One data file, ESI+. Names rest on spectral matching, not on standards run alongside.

{"spectrum_id": "F1", "precursor": 270.1930, "charge_state": "1+", "ms2": {"85.039": [2.6, "C3H5N2O+"], "86.099": 2.5, "98.059": [5.5, "C5H8NO+"], "138.128": [1.8, "C9H16N+"], "141.103": 2.0, "166.122": [1.5, "C10H16NO+"], "183.150": [10.4, "C10H19N2O+ (loss of C2H5N3O)"], "210.161": 1.8, "211.144": [35.8, "C11H19N2O2+ (loss of CH5N3)"], "212.146": 2.5, "253.169": 5.0, "270.193": [100.0, "C12H24N5O2+ (precursor)"]}}
Interpretation: Ion C12H24N5O2+, likely [M+H]+ of C12H23N5O2; structure open. Likely class: Carboxylic acids and derivatives. Elutes at 0.8 min.
Chance of each structure for C12H23N5O2 [M+H]+: 44% cyclo(L-Leu-Arg), CC(C)CC1NC(=O)C(CCCNC(=N)N)NC1=O; 7% CCC(C)C1NC(=O)C(CCCNC(=N)N)NC1=O (in silico); 49% other

{"spectrum_id": "F2", "precursor": 582.3251, "charge_state": "1+", "ms2": {"84.081": [7.9, "C5H10N+"], "129.066": [4.8, "C5H9N2O2+"], "129.103": [50.6, "C6H13N2O+"], "130.105": 3.9, "215.141": 14.9, "240.097": 2.3, "240.135": 5.0, "351.166": [4.7, "C16H23N4O5+"], "368.191": [5.3, "C16H26N5O5+"], "465.241": [2.4, "C21H33N6O6+"], "582.325": [100.0, "C26H44N7O8+ (precursor)"]}}
Interpretation: Ion C26H44N7O8+, likely [M+H]+ of C26H43N7O8; structure open. Likely class: Polypeptides. Elutes at 0.8 min.

{"spectrum_id": "F3", "precursor": 223.1080, "charge_state": "1+", "ms2": {"120.081": [100.0, "C8H10N+ phenylalanine immonium"], "121.084": 11.0, "166.086": [67.3, "C9H12NO2+ (piece *NC(Cc1ccccc1)C(=O)O)"], "167.089": 5.7, "177.103": [22.3, "C10H13N2O+ (loss of CH2O2)"], "223.109": [11.9, "C11H15N2O3+ (precursor)"]}}
Interpretation: [M+H]+ of Glycyl-L-phenylalanine (C11H14N2O3); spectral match. NCC(=O)NC(Cc1ccccc1)C(=O)O. Compound class: Carboxylic acids and derivatives. Elutes at 0.8 min.

{"spectrum_id": "F4", "precursor": 231.1708, "charge_state": "1+", "ms2": {"86.096": [100.0, "C5H12N+"], "86.954": 6.8, "87.107": 13.6, "97.069": 10.7, "106.051": 4.7, "109.028": [10.4, "C6H5O2+"], "114.035": 5.3, "118.082": 6.5, "120.081": [19.3, "C8H10N+"], "129.069": 4.2, "130.069": 6.5, "132.097": 16.6, "133.105": 8.0, "136.075": [7.1, "C8H10NO+ (loss of C3H13NO2)"], "145.070": 5.3, "155.074": 5.6, "182.097": 16.6, "185.068": 6.5, "185.164": [27.3, "C10H21N2O+ (loss of CH2O2)"], "197.165": 5.3, "213.125": 7.4, "223.128": 8.9}}
Interpretation: Ion C11H23N2O3+, likely [M+H]+ of C11H22N2O3; structure open. Likely class: Carboxylic acids and derivatives. Elutes at 0.8 min.
Chance of each structure for C11H22N2O3 [M+H]+: 27% Leucylvaline, CC(C)CC(N)C(=O)NC(C(=O)O)C(C)C; 7% Valylleucine, CC(C)CC(NC(=O)C(N)C(C)C)C(=O)O; 3% 2-(3-isobutylureido)-3-methylpentanoic acid, CCC(C)C(NC(=O)NCC(C)C)C(=O)O; 63% other

{"spectrum_id": "F5", "precursor": 223.1083, "charge_state": "1+", "ms2": {"120.081": [50.4, "C8H10N+ phenylalanine immonium"], "166.087": [100.0, "C9H12NO2+ (piece *NC(Cc1ccccc1)C(=O)O)"], "167.089": 7.6, "177.103": [32.7, "C10H13N2O+ (loss of CH2O2)"], "223.108": [14.5, "C11H15N2O3+ (precursor)"]}}
Interpretation: [M+H]+, C11H14N2O3, OC(=O)C(Cc1ccccc1)NC(=O)CN, Glycyl-L-phenylalanine [level 2]. Belongs to Carboxylic acids and derivatives. Elutes at 0.8 min.

{"spectrum_id": "F6", "precursor": 582.3251, "charge_state": "1+", "ms2": {"84.043": [5.7, "C4H6NO+"], "84.081": [12.1, "C5H10N+"], "129.065": [3.4, "C5H9N2O2+"], "129.103": [46.4, "C6H13N2O+"], "130.103": 2.3, "215.139": [15.4, "C10H19N2O3+"], "240.101": [2.7, "C15H14NO2+"], "240.136": 8.3, "241.136": 2.0, "351.167": [3.3, "C16H23N4O5+"], "368.191": [7.2, "C16H26N5O5+"], "465.246": 2.1, "582.324": [100.0, "C26H44N7O8+ (precursor)"]}}
Interpretation: Ion C26H44N7O8+, likely [M+H]+ of C26H43N7O8; structure open. Likely class: Polypeptides. Elutes at 0.8 min.

{"spectrum_id": "F7", "precursor": 231.1705, "charge_state": "1+", "ms2": {"84.958": 5.3, "86.096": [100.0, "C5H12N+"], "87.099": 19.0, "93.046": 6.0, "113.074": 4.8, "118.086": [6.0, "C5H12NO2+"], "130.065": 6.9, "130.085": 6.2, "148.077": 4.6, "156.076": 6.4, "156.119": 5.7, "165.035": 7.8, "183.113": [13.8, "C9H15N2O2+ (loss of C2H8O)"], "184.104": 10.6, "185.161": 4.8, "190.082": 5.0, "197.108": 6.4, "202.064": 5.3, "211.108": 4.1, "213.160": [5.3, "C11H21N2O2+ (loss of H2O)"]}}
Interpretation: Ion C11H23N2O3+, likely [M+H]+ of C11H22N2O3; structure open. Likely class: Carboxylic acids and derivatives. Elutes at 0.8 min.
Chance of each structure for C11H22N2O3 [M+H]+: 7% 2-[[(2S)-2-amino-4-methylpentanoyl]amino]pentanoic acid, CCCC(NC(=O)C(N)CC(C)C)C(=O)O (in silico); 4% Leucylvaline, CC(C)CC(N)C(=O)NC(C(=O)O)C(C)C; 89% other

{"spectrum_id": "F8", "precursor": 205.0978, "charge_state": "1+", "ms2": {"118.065": [11.7, "C8H8N+ (loss of C3H5NO2)"], "132.081": [5.6, "C9H10N+ (loss of C2H3NO2)"], "143.073": 5.3, "144.081": [8.1, "C10H10N+ (loss of CH3NO2)"], "146.060": [26.2, "C9H8NO+ (loss of C2H5NO)"], "159.092": [7.2, "C10H11N2+ (loss of CH2O2)"], "188.071": [100.0, "C11H10NO2+ (loss of NH3)"], "189.074": 9.4}}
Interpretation: Neutral formula C11H12N2O2 ([M+H]+); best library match Tryptophan, SMILES NC(Cc1c[nH]c2ccccc12)C(=O)O. Could also be O=C(O)CNCc1c[nH]c2ccccc12. (Indoles and derivatives). Elutes at 0.9 min.

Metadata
Organism listed for the study: Homo sapiens
Acquired on: maXis
Sample: medium: brain heart infusion broth; material: culture supernatant; strain: Enterococcus faecalis TX1322; extract: SPE, 100% methanol elution; method: C18 reverse phase, positive ESI, maXis Impact HD; setting: aerobic
Project: HMP cultures full set
